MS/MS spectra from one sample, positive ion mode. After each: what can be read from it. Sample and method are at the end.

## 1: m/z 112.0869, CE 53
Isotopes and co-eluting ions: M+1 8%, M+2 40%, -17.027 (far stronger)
112.0870, 100 "precursor" / 96.0446, 45 / 95.0604, 69 "C5H7N2+ loss of NH3" / 95.0240, 11 / 88.9144, 6 / 87.0760, 6 / 83.0603, 8 "C4H7N2+ loss of CH3N" / 78.0339, 17 / 77.9174, 5 / 70.0653, 35 "C4H8N+ loss of CH2N2" / 68.0498, 10 "C4H6N+ loss of CH4N2" / 59.0188, 4 / 56.9180, 5 / 51.0232, 5 "C4H3+ loss of CH7N3"
Identity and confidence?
Composition C5H10N3+; not identified further. May be an in-source fragment. Confidence 1.00. Retention 18.7 min.

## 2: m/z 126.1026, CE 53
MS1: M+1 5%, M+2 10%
126.1026, 28 "precursor" / 109.0762, 100 "C6H9N2+ loss of NH3" / 97.0761, 7 "C5H9N2+ loss of CH3N" / 96.0684, 3 / 82.0652, 5 "C5H8N+ loss of CH4N2" / 80.0496, 3 / 68.0497, 16 "C4H6N+ loss of C2H6N2" / 67.0418, 8 / 56.0499, 3 / 55.0547, 2
Annotation?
C6H12N3+; most likely C6H11N3 as [M+H]+. No structure assigned. Confidence 0.99. Retention 19.1 min.

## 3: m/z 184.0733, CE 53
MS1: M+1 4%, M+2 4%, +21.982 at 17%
184.0734, 100 "precursor" / 125.0000, 56 "C2H6O4P+ loss of C3H9N" / 98.9842, 72 "H4O4P+ loss of C5H11N" / 92.0042, 11 / 86.0965, 69 "C5H12N+ loss of H3PO4" / 71.0730, 30 / 60.0811, 7 "C3H10N+ protonated trimethylamine" / 57.9150, 5 / 56.0500, 10 "C3H6N+"
Which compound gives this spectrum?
[M]+ of C5H15NO4P: Phosphocholine, C[N+](C)(C)CCOP(=O)([O-])O. Confidence 0.94. Retention 18.6 min.
Chance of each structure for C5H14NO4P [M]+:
- Phosphocholine, C[N+](C)(C)CCOP(=O)([O-])O (0.94)
- other (0.06)

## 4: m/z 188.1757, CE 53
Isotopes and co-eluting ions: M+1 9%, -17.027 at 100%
188.1759, 26 "precursor" / 171.1489, 18 "C9H19N2O+ loss of NH3" / 123.9642, 6 / 117.1022, 9 "C5H13N2O+ loss of C4H9N" / 100.0757, 60 "C5H10NO+ loss of C4H12N2" / 92.0042, 4 / 86.0965, 8 "C5H12N+" / 72.0809, 100 "C4H10N+" / 71.9626, 3 / 64.9275, 9 / 59.8915, 3
What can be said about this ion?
Tentative: N1-Acetylspermidine (C9H21N3O, [M+H]+), CC(=O)NCCCNCCCCN, or a close isomer. Retention 19.3 min.

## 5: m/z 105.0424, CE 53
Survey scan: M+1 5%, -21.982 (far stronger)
92.0028, 13 / 84.9045, 11 / 64.0160, 100 "C2H3NNa+ loss of C2H3N"
Identity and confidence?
Composition C4H6N2Na+; not identified further. Another ion of the same compound would help confirm this. Confidence 0.96. Retention 20.0 min.

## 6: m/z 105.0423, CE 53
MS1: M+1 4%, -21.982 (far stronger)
67.9515, 10 / 66.0120, 9 / 64.0160, 100 "C2H3NNa+ loss of C2H3N" / 59.0689, 12
What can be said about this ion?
Composition C4H6N2Na+; not identified further. Another ion of the same compound would help confirm this. Confidence 0.98. Retention 18.5 min.

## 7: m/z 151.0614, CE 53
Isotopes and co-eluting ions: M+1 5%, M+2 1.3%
151.0616, 100 "precursor" / 133.0508, 7 "C6H5N4+ loss of H2O" / 124.0507, 5 "C5H6N3O+ loss of HCN" / 110.0603, 1 / 110.0351, 12 "C4H4N3O+ loss of C2H3N" / 108.0556, 1 "C5H6N3+ loss of HNCO" / 106.0400, 4 "C5H4N3+ loss of CH3NO" / 96.0558, 2 "C4H6N3+ loss of C2HNO" / 94.0403, 3 "C4H4N3+ loss of C2H3NO" / 87.0039, 1 / 85.0831, 1 / 82.0400, 4 "C3H4N3+ loss of C3H3NO" / 81.0448, 2 / 79.0291, 2 "C4H3N2+ loss of C2H4N2O" / 69.0450, 3 "C3H5N2+ loss of C3H2N2O" / 67.0293, 1 / 55.0294, 5 "C2H3N2+ loss of C4H4N2O" / 54.0342, 1
Best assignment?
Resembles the [M+H]+ spectrum of 3-methyladenine (Cn1cnc(N)c2ncnc1-2, m/z 150.0774); the precursor differs by +O -HN. Ion C6H7N4O+, neutral C6H6N4O. The link is tentative. Retention 22.6 min.

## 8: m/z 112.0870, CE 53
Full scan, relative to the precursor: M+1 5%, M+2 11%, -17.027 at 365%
112.0870, 43 "precursor" / 96.0445, 8 / 95.0605, 100 "C5H7N2+ loss of NH3" / 83.0605, 8 "C4H7N2+ loss of CH3N" / 82.0528, 2 / 70.0652, 6 / 68.0497, 18 "C4H6N+ loss of CH4N2"
What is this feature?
Neutral formula C5H9N3 ([M+H]+); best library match Histamine, SMILES [nH]1cnc(CCN)c1. Retention 19.8 min.

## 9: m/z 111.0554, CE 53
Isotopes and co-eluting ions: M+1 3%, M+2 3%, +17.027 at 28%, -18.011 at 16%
111.0554, 100 "precursor" / 93.0447, 20 "C5H5N2+ loss of H2O" / 83.0603, 35 "C4H7N2+ loss of CO" / 82.0525, 47 / 78.0579, 10 / 70.0652, 12 / 69.0448, 12 "C3H5N2+ loss of C2H2O"
Identity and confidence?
C5H7N2O+; most likely C5H6N2O as [M+H]+. No structure assigned. Confidence 0.90. Retention 20.9 min.

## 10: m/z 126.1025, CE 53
126.1027, 21 "precursor" / 113.9713, 5 / 109.0762, 100 "C6H9N2+ loss of NH3" / 108.0445, 9 / 97.0762, 9 "C5H9N2+ loss of CH3N" / 82.0652, 6 "C5H8N+ loss of CH4N2" / 81.0448, 6 "C4H5N2+ loss of C2H7N" / 81.0341, 4 / 80.0494, 9 "C5H6N+ loss of CH6N2" / 75.9118, 4 / 68.0495, 26 "C4H6N+ loss of C2H6N2" / 67.0418, 9 / 56.0498, 7 "C3H6N+ loss of C3H6N2" / 53.0389, 9 "C4H5+ loss of C2H7N3"
Identity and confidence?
C6H12N3+; most likely C6H11N3 as [M+H]+. No structure assigned. Confidence 0.97. Retention 19.5 min.

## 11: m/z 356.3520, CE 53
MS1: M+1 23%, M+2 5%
356.3528, 100 "precursor" / 328.0444, 10 / 311.2935, 17 / 287.7398, 13 / 92.0030, 35 / 90.0914, 13 "C4H12NO+" / 72.0809, 98 "C4H10N+" / 70.0654, 20 "C4H8N+" / 66.0472, 10 / 57.0703, 13 "C4H9+"
What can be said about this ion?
C22H46NO2+; most likely C22H45NO2 as [M+H]+. No structure assigned. Class: Fatty Acyls. Confidence 0.96. Retention 22.1 min.
Chance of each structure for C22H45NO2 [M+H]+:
- 2-(dimethylamino)ethyl octadecanoate, CCCCCCCCCCCCCCCCCC(=O)OCCN(C)C (0.28)
- 1-(dimethylamino)ethyl octadecanoate, CCCCCCCCCCCCCCCCCC(=O)OC(C)N(C)C (0.04)
- other (0.68)

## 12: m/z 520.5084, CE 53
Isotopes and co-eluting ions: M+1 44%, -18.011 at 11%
520.5080, 100 "precursor" / 397.9954, 9 / 264.2704, 17 / 172.9495, 9 / 95.0495, 10 "C6H7O+" / 82.0655, 26 "C5H8N+" / 79.0547, 28 "C6H7+" / 69.0700, 10 "C5H9+" / 67.0546, 18 "C5H7+" / 67.0419, 10 / 60.0451, 9 "C2H6NO+" / 56.9622, 8 / 55.0547, 27 "C4H7+"
What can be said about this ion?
Composition C34H66NO2+; not identified further. Class: Sphingolipids. Confidence 0.98. Retention 22.0 min.

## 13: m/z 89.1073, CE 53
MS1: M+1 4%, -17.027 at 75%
72.0810, 100 "C4H10N+ loss of NH3" / 72.0444, 3
What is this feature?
[M+H]+ of C4H12N2: Putrescine, NCCCCN. Confidence 0.91. Retention 21.6 min.
Chance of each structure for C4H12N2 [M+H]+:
- Putrescine, NCCCCN (0.91)
- other (0.09)

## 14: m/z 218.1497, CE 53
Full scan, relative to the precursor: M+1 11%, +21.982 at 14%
218.1504, 17 "precursor" / 201.1239, 10 "C9H17N2O3+ loss of NH3" / 160.0756, 7 / 147.1908, 2 / 147.1141, 3 / 129.1024, 7 "C6H13N2O+ loss of C3H7NO2" / 84.0808, 100 "C5H10N+" / 67.0544, 2 / 56.0499, 12 "C3H6N+"
Annotation?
Composition C9H20N3O3+; not identified further. Confidence 1.00. Retention 18.7 min.

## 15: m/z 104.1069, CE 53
104.1071, 84 "precursor" / 91.9894, 4 / 87.0442, 31 / 86.0601, 11 / 70.9367, 3 / 69.0337, 11 / 60.0810, 24 "C3H10N+ protonated trimethylamine" / 58.0655, 100 "C3H8N+ dimethyliminium"
Identity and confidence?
[M]+ of C5H14NO: Choline, C[N+](C)(C)CCO. Confidence 0.94. Retention 18.4 min.
Chance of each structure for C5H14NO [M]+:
- Choline, C[N+](C)(C)CCO (0.94)
- other (0.06)

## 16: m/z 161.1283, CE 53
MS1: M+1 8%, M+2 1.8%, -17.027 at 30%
144.1022, 23 "C7H14NO2+ loss of NH3" / 144.0816, 6 / 120.0809, 4 / 120.0660, 4 / 102.0552, 7 "C4H8NO2+ loss of C3H9N" / 84.0809, 100 "C5H10N+ loss of C2H7NO2" / 74.0602, 9 "C3H8NO+ loss of C4H9NO" / 67.0543, 3 / 56.0498, 18 "C3H6N+"
Identity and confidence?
Composition C7H17N2O2+; not identified further. Confidence 1.00. Retention 18.4 min.

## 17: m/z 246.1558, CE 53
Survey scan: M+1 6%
246.1563, 51 "precursor" / 238.1620, 3 / 229.1306, 5 "C9H17N4O3+ loss of NH3" / 187.1089, 4 / 186.1244, 4 / 177.8498, 3 / 175.1198, 5 "C6H15N4O2+ loss of C3H5NO" / 130.0981, 3 / 92.0014, 4 / 84.0809, 6 "C5H10N+" / 70.0653, 100 "C4H8N+" / 60.0559, 7
Identity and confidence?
C9H20N5O3+; most likely C9H19N5O3 as [M+H]+. No structure assigned. Confidence 0.96. Retention 18.6 min.
Chance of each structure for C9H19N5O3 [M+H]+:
- Arginylalanine, CC(NC(=O)C(N)CCCNC(=N)N)C(=O)O (0.24)
- alanylarginine, CC(N)C(=O)NC(CCCN=C(N)N)C(=O)O (0.05)
- other (0.71)

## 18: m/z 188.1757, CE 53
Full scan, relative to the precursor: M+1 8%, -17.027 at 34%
188.1758, 100 "precursor" / 171.1492, 53 "C9H19N2O+ loss of NH3" / 143.1183, 5 "C7H15N2O+ loss of C2H7N" / 131.1180, 6 "C6H15N2O+ (*NCCCCN=C(C)O)" / 123.9648, 7 / 114.0916, 48 "C6H12NO+ (*CCCCN=C(C)O)" / 112.1123, 23 "C7H14N+ loss of C2H8N2O" / 100.0760, 6 "C5H10NO+ (*CCCN=C(C)O)" / 92.0025, 7 / 86.0963, 7 / 84.0809, 48 "C5H10N+" / 72.0809, 46 "C4H10N+" / 72.0444, 4 "C3H6NO+" / 70.0912, 3 / 70.0651, 5 "C4H8N+" / 64.9274, 10 / 60.0448, 5 "C2H6NO+" / 58.0655, 36 "C3H8N+" / 55.0546, 4 "C4H7+"
What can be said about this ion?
[M+H]+, C9H21N3O, N(CCCCNCCCN)=C(C)O, N8-Acetylspermidine [level 2]. Retention 20.1 min.

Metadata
Source: Mus musculus
MS platform: Thermo Q Exactive Orbitrap
Study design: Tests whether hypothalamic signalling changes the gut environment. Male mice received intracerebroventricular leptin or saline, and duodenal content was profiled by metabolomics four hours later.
Sample metadata: material: duodenum intestinal content; time: 4 h after injection; dose: 3 µg per mouse; treatment: intracerebroventricular leptin; treatment group: Leptin
Project: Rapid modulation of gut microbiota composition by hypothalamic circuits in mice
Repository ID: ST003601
